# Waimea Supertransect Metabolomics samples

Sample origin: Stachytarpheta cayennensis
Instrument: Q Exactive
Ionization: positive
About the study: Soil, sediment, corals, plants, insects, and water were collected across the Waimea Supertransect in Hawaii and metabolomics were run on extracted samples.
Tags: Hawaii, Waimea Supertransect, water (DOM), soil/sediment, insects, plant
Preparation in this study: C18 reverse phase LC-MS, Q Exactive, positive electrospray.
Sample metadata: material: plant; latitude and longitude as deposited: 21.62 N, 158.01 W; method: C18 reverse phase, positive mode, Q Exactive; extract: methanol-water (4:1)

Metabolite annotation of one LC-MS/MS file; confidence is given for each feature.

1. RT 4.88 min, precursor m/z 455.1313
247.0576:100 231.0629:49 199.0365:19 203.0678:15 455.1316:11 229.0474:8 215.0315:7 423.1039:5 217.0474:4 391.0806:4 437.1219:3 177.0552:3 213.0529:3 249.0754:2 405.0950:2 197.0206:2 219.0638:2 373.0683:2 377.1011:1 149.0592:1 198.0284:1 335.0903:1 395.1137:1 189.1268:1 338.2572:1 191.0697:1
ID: C22H24NaO9+; most likely C22H24O9 as [M+Na]+. No structure assigned.
Peak assignments: 199.0365 C10H8NaO3+; 203.0678 C10H12NaO3+; 215.0315 C10H8NaO4+; 217.0474 C10H10NaO4+; 229.0474 C11H10NaO4+; 231.0629 C11H12NaO4+; 247.0576 C11H12NaO5+; 455.1316 C22H24NaO9+ (precursor)

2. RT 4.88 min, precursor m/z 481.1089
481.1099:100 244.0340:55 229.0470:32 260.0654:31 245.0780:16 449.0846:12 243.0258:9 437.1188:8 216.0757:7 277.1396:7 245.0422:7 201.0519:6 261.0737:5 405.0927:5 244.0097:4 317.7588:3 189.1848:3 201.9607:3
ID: C23H22NaO10+; most likely C23H22O10 as [M+Na]+. No structure assigned.
Peak assignments: 201.0519 C10H10NaO3+; 216.0757 C11H13NaO3+•; 229.0470 C11H10NaO4+; 244.0340 C11H9NaO5+•; 245.0422 C11H10NaO5+; 245.0780 C12H14NaO4+; 260.0654 C12H13NaO5+•; 261.0737 C12H14NaO5+; 449.0846 C22H18NaO9+ (loss of CH4O); 481.1099 C23H22NaO10+ (precursor)

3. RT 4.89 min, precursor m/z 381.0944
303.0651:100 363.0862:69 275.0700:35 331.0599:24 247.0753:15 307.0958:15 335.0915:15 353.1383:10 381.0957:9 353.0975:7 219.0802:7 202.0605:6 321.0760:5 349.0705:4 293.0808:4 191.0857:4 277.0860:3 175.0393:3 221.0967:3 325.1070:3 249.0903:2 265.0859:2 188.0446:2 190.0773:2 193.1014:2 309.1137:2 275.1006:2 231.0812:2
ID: Unassigned.

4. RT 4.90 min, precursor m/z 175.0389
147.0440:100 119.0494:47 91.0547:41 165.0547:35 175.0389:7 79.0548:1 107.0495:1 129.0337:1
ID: Composition C10H7O3+; not identified further.
Peak assignments: 91.0547 C7H7+ (loss of C3O3); 119.0494 C8H7O+ (loss of C2O2); 147.0440 C9H7O2+ (loss of CO); 175.0389 C10H7O3+ (precursor)

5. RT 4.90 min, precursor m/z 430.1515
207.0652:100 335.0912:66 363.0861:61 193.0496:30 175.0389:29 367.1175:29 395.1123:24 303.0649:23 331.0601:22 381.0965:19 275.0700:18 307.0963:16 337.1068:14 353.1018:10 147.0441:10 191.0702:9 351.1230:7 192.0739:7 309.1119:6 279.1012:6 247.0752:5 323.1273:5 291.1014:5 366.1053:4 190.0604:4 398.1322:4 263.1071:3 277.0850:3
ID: Composition C22H24NO8+; not identified further.
Peak assignments: 147.0441 C9H7O2+; 175.0389 C10H7O3+; 191.0702 C11H11O3+; 193.0496 C10H9O4+; 207.0652 C11H11O4+; 247.0752 C17H11O2+; 279.1012 C18H15O3+; 291.1014 C19H15O3+; 303.0649 C19H11O4+; 307.0963 C19H15O4+; 309.1119 C19H17O4+; 331.0601 C20H11O5+ (loss of C2H13NO3); 335.0912 C20H15O5+ (loss of C2H9NO3); 337.1068 C20H17O5+ (loss of C2H7NO3); 351.1230 C21H19O5+ (loss of CH5NO3); 353.1018 C20H17O6+ (loss of C2H7NO2); 363.0861 C21H15O6+ (loss of CH9NO2); 367.1175 C21H19O6+ (loss of CH5NO2); 381.0965 C21H17O7+ (loss of CH7NO); 395.1123 C22H19O7+ (loss of H2O + NH3)

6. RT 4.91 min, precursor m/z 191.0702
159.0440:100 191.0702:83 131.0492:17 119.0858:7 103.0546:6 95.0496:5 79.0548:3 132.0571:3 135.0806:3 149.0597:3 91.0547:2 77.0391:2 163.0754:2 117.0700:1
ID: Level 3: related to the [M+H-H2O]+ ion of Sinapyl alcohol, COc1cc(C=CCO)cc(OC)c1O, with -H2 (-2.0157 Da). Ion formula C11H11O3+. The link is tentative.
Peak assignments: 77.0391 C6H5+; 79.0548 C6H7+; 91.0547 C7H7+; 95.0496 C6H7O+ (loss of C5H4O2); 103.0546 C8H7+ (loss of C3H4O3); 117.0700 C9H9+ (loss of C2H2O3); 119.0858 C9H11+ (loss of C2O3); 131.0492 C9H7O+ (loss of C2H4O2); 135.0806 C9H11O+ (loss of C2O2); 149.0597 C9H9O2+ (loss of C2H2O); 159.0440 C10H7O2+ (loss of CH4O); 163.0754 C10H11O2+ (loss of CO); 191.0702 C11H11O3+ (precursor)

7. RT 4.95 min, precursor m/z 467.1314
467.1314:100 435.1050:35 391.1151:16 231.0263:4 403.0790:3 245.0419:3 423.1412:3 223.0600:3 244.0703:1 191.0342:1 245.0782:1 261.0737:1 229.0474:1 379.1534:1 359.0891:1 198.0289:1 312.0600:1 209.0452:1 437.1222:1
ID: C23H24NaO9+; most likely C23H24O9 as [M+Na]+. No structure assigned.
Peak assignments: 223.0600 C11H11O5+; 231.0263 C10H8NaO5+; 245.0419 C11H10NaO5+; 391.1151 C21H20NaO6+ (loss of C2H4O3); 423.1412 C22H24NaO7+ (loss of CO2); 435.1050 C22H20NaO8+ (loss of CH4O); 467.1314 C23H24NaO9+ (precursor)

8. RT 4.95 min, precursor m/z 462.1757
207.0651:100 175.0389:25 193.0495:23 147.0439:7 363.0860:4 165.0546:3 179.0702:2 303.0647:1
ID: Ion formula probably C23H28NO9+.
Peak assignments: 147.0439 C9H7O2+; 175.0389 C10H7O3+; 193.0495 C10H9O4+; 207.0651 C11H11O4+

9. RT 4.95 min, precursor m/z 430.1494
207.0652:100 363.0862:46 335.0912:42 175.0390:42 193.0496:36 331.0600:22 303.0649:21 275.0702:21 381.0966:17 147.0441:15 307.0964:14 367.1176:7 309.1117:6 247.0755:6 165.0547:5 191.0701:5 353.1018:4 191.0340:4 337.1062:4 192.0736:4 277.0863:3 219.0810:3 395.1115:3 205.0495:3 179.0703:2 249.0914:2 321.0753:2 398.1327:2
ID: Composition C22H24NO8+; not identified further.
Peak assignments: 147.0441 C9H7O2+; 165.0547 C9H9O3+; 175.0390 C10H7O3+; 191.0701 C11H11O3+; 193.0496 C10H9O4+; 207.0652 C11H11O4+; 247.0755 C17H11O2+; 303.0649 C19H11O4+; 307.0964 C19H15O4+; 331.0600 C20H11O5+ (loss of C2H13NO3); 335.0912 C20H15O5+ (loss of C2H9NO3); 353.1018 C20H17O6+ (loss of C2H7NO2); 363.0862 C21H15O6+ (loss of CH9NO2); 367.1176 C21H19O6+ (loss of CH5NO2); 381.0966 C21H17O7+ (loss of CH7NO)

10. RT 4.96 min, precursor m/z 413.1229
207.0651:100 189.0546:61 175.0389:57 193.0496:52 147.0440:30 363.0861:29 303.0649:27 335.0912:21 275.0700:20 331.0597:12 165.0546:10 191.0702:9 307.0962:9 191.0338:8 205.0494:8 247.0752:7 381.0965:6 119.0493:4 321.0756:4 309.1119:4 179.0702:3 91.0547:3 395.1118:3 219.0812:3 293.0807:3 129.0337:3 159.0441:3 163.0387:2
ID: Ion formula probably C22H21O8+.
Peak assignments: 119.0493 C8H7O+; 147.0440 C9H7O2+; 165.0546 C9H9O3+; 175.0389 C10H7O3+; 189.0546 C11H9O3+; 191.0338 C10H7O4+; 191.0702 C11H11O3+; 193.0496 C10H9O4+; 205.0494 C11H9O4+; 207.0651 C11H11O4+; 247.0752 C17H11O2+; 275.0700 C18H11O3+; 303.0649 C19H11O4+; 307.0962 C19H15O4+; 335.0912 C20H15O5+ (loss of C2H6O3); 363.0861 C21H15O6+ (loss of CH6O2); 381.0965 C21H17O7+ (loss of CH4O)

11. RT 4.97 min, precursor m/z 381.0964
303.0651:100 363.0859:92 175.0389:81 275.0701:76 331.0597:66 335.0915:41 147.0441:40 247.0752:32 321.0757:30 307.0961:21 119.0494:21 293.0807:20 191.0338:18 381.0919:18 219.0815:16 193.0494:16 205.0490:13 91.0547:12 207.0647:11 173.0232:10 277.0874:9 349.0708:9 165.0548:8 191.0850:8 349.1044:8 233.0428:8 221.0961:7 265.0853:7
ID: Composition C21H17O7+; not identified further.
Peak assignments: 91.0547 C7H7+; 119.0494 C8H7O+; 147.0441 C9H7O2+; 165.0548 C9H9O3+; 175.0389 C10H7O3+; 191.0338 C10H7O4+; 191.0850 C15H11+; 193.0494 C10H9O4+; 205.0490 C11H9O4+; 207.0647 C11H11O4+; 219.0815 C16H11O+; 221.0961 C16H13O+; 247.0752 C17H11O2+; 275.0701 C18H11O3+; 277.0874 C18H13O3+; 293.0807 C18H13O4+ (loss of C3H4O3); 303.0651 C19H11O4+ (loss of C2H6O3); 307.0961 C19H15O4+ (loss of C2H2O3); 321.0757 C19H13O5+ (loss of C2H4O2); 331.0597 C20H11O5+ (loss of CH6O2); 335.0915 C20H15O5+ (loss of CH2O2); 349.0708 C20H13O6+ (loss of CH4O); 363.0859 C21H15O6+ (loss of H2O)

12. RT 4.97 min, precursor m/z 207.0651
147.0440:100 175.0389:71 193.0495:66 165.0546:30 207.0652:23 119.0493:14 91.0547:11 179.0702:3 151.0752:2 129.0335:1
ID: Composition C11H11O4+; not identified further.
Peak assignments: 91.0547 C7H7+; 119.0493 C8H7O+ (loss of C3H4O3); 147.0440 C9H7O2+ (loss of C2H4O2); 165.0546 C9H9O3+ (loss of C2H2O); 175.0389 C10H7O3+ (loss of CH4O); 193.0495 C10H9O4+ (loss of CH2); 207.0652 C11H11O4+ (precursor)

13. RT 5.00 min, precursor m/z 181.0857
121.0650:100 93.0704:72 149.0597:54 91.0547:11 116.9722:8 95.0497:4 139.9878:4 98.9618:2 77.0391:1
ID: Composition C10H13O3+; not identified further.
Peak assignments: 91.0547 C7H7+ (loss of C3H6O3); 93.0704 C7H9+ (loss of C3H4O3); 95.0497 C6H7O+ (loss of C4H6O2); 121.0650 C8H9O+ (loss of C2H4O2); 149.0597 C9H9O2+ (loss of CH4O)
Candidates for C10H14O4 [M+H-H2O]+, with the chance of each: 1-(4-hydroxy-3,5-dimethoxyphenyl)ethanol, COc1cc(C(C)O)cc(OC)c1O 0.18; 4-(2-hydroxyethyl)-2,6-dimethoxyphenol, COc1cc(CCO)cc(OC)c1O 0.04; none of these 0.78

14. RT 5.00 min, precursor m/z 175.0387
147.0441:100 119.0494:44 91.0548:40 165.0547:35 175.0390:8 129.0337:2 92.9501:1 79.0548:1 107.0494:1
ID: Composition C10H7O3+; not identified further.
Peak assignments: 91.0548 C7H7+ (loss of C3O3); 119.0494 C8H7O+ (loss of C2O2); 147.0441 C9H7O2+ (loss of CO); 175.0390 C10H7O3+ (precursor)

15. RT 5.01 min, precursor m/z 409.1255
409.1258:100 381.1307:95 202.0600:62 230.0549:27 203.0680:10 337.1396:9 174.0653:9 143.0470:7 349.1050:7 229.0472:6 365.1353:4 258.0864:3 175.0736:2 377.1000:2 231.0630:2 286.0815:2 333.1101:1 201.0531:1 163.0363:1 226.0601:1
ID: C21H22NaO7+; most likely C21H22O7 as [M+Na]+. No structure assigned.
Peak assignments: 143.0470 C8H8NaO+; 202.0600 C10H11NaO3+•; 203.0680 C10H12NaO3+; 229.0472 C11H10NaO4+; 230.0549 C11H11NaO4+•; 349.1050 C19H18NaO5+ (loss of C2H4O2); 381.1307 C20H22NaO6+ (loss of CO); 409.1258 C21H22NaO7+ (precursor)

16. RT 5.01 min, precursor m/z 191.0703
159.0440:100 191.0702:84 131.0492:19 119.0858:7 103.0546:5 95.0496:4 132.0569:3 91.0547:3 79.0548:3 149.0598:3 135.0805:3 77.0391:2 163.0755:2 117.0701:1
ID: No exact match. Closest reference: Sinapyl alcohol, COc1cc(C=CCO)cc(OC)c1O ([M+H-H2O]+ 193.0859), shifted by -2.0157 (-H2). Ion formula C11H11O3+. The link is tentative.
Peak assignments: 77.0391 C6H5+; 79.0548 C6H7+; 91.0547 C7H7+; 95.0496 C6H7O+ (loss of C5H4O2); 103.0546 C8H7+ (loss of C3H4O3); 117.0701 C9H9+ (loss of C2H2O3); 119.0858 C9H11+ (loss of C2O3); 131.0492 C9H7O+ (loss of C2H4O2); 135.0805 C9H11O+ (loss of C2O2); 149.0598 C9H9O2+ (loss of C2H2O); 159.0440 C10H7O2+ (loss of CH4O); 163.0755 C10H11O2+ (loss of CO); 191.0702 C11H11O3+ (precursor)

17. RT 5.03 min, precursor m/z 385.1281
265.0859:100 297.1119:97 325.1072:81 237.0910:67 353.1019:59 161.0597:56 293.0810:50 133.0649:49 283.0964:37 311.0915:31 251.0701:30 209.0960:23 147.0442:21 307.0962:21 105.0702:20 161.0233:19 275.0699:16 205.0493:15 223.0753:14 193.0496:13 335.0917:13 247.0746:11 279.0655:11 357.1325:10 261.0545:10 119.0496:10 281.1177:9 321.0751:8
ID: Composition C21H21O7+; not identified further.
Peak assignments: 105.0702 C8H9+; 119.0496 C8H7O+; 133.0649 C9H9O+; 147.0442 C9H7O2+; 161.0233 C9H5O3+; 161.0597 C10H9O2+; 193.0496 C10H9O4+; 205.0493 C11H9O4+; 209.0960 C15H13O+; 223.0753 C15H11O2+; 237.0910 C16H13O2+; 251.0701 C16H11O3+; 265.0859 C17H13O3+; 275.0699 C18H11O3+; 279.0655 C17H11O4+; 281.1177 C18H17O3+; 283.0964 C17H15O4+; 293.0810 C18H13O4+ (loss of C3H8O3); 297.1119 C18H17O4+ (loss of C3H4O3); 307.0962 C19H15O4+ (loss of C2H6O3); 311.0915 C18H15O5+ (loss of C3H6O2); 325.1072 C19H17O5+ (loss of C2H4O2); 335.0917 C20H15O5+ (loss of CH6O2); 353.1019 C20H17O6+ (loss of CH4O)

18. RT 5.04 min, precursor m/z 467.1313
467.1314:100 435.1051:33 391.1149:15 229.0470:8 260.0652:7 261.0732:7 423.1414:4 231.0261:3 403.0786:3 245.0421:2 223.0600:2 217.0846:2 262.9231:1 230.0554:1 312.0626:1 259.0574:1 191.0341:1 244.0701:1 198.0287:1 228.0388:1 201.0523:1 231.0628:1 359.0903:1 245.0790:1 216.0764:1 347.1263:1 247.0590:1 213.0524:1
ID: C23H24NaO9+; most likely C23H24O9 as [M+Na]+. No structure assigned.
Peak assignments: 217.0846 C11H14NaO3+; 223.0600 C11H11O5+; 229.0470 C11H10NaO4+; 231.0261 C10H8NaO5+; 245.0421 C11H10NaO5+; 260.0652 C12H13NaO5+•; 261.0732 C12H14NaO5+; 391.1149 C21H20NaO6+ (loss of C2H4O3); 423.1414 C22H24NaO7+ (loss of CO2); 435.1051 C22H20NaO8+ (loss of CH4O); 467.1314 C23H24NaO9+ (precursor)

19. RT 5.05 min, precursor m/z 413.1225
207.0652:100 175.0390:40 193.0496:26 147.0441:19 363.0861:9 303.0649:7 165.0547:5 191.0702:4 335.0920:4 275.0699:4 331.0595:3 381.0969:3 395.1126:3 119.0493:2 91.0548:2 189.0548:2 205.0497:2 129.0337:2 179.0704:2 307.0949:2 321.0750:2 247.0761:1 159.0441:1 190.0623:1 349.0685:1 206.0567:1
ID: Ion formula probably C22H21O8+.
Peak assignments: 147.0441 C9H7O2+; 165.0547 C9H9O3+; 175.0390 C10H7O3+; 191.0702 C11H11O3+; 193.0496 C10H9O4+; 207.0652 C11H11O4+; 303.0649 C19H11O4+; 363.0861 C21H15O6+ (loss of CH6O2)

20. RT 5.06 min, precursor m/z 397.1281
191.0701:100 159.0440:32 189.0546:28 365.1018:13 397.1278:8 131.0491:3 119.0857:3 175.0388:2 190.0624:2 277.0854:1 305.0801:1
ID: Composition C22H21O7+; not identified further.
Peak assignments: 159.0440 C10H7O2+; 189.0546 C11H9O3+; 191.0701 C11H11O3+; 365.1018 C21H17O6+ (loss of CH4O); 397.1278 C22H21O7+ (precursor)

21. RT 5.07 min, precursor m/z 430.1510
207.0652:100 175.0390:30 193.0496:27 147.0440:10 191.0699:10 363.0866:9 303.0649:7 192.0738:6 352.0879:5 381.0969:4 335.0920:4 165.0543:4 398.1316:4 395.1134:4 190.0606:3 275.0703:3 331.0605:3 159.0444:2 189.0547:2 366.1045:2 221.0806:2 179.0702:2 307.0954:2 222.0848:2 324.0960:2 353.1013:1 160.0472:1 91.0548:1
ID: Composition C22H24NO8+; not identified further.
Peak assignments: 147.0440 C9H7O2+; 165.0543 C9H9O3+; 175.0390 C10H7O3+; 191.0699 C11H11O3+; 193.0496 C10H9O4+; 207.0652 C11H11O4+; 303.0649 C19H11O4+; 335.0920 C20H15O5+ (loss of C2H9NO3); 363.0866 C21H15O6+ (loss of CH9NO2); 381.0969 C21H17O7+ (loss of CH7NO)

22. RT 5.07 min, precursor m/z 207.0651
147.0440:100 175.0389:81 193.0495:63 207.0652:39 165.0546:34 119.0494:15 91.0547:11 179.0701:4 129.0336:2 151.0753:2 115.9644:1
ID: Composition C11H11O4+; not identified further.
Peak assignments: 91.0547 C7H7+; 119.0494 C8H7O+ (loss of C3H4O3); 147.0440 C9H7O2+ (loss of C2H4O2); 165.0546 C9H9O3+ (loss of C2H2O); 175.0389 C10H7O3+ (loss of CH4O); 193.0495 C10H9O4+ (loss of CH2); 207.0652 C11H11O4+ (precursor)
